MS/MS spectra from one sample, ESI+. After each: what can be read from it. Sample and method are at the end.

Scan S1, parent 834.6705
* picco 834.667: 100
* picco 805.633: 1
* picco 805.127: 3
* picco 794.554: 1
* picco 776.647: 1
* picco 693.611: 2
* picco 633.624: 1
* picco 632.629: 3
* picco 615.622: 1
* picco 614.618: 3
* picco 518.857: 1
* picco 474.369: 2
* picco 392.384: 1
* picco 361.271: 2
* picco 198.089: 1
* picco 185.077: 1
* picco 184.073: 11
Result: Unknown. Eluted at 500 s.

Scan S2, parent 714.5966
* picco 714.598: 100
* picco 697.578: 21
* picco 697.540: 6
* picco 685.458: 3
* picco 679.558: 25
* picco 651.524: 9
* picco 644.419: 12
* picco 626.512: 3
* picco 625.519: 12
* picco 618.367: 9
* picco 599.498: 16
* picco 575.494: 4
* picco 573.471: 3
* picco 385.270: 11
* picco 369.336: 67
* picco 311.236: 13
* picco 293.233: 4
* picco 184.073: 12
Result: Composition C45H80NO5+; not identified further. Eluted at 508 s.
Peaks:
- 293.233 C15H33O5+
- 311.236 C22H31O+
- 369.336 C23H45O3+
- 385.270 C25H37O3+
- 599.498 C39H67O4+ (C6H13NO lost)
- 625.519 C41H69O4+ (C4H11NO lost)
- 626.512 C40H68NO4+ (C5H12O lost)
- 697.578 C45H77O5+ (NH3 lost)
- 714.598 C45H80NO5+ precursor

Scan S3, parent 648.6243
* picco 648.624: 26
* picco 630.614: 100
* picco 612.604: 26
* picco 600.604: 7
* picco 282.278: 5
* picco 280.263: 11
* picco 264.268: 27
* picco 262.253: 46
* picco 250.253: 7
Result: Composition C42H82NO3+; not identified further. Eluted at 509 s.
Peaks:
- 250.253 C17H32N+
- 262.253 C18H32N+
- 264.268 C18H34N+
- 280.263 C18H34NO+
- 282.278 C18H36NO+
- 600.604 C41H78NO+ (CH4O2 lost)
- 612.604 C42H78NO+ (2 H2O lost)
- 630.614 C42H80NO2+ (H2O lost)
- 648.624 C42H82NO3+ precursor

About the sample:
Sample origin: Mus musculus
This injection: genotype: db/m; enos background: +/+; health: control; material: kidney
Study: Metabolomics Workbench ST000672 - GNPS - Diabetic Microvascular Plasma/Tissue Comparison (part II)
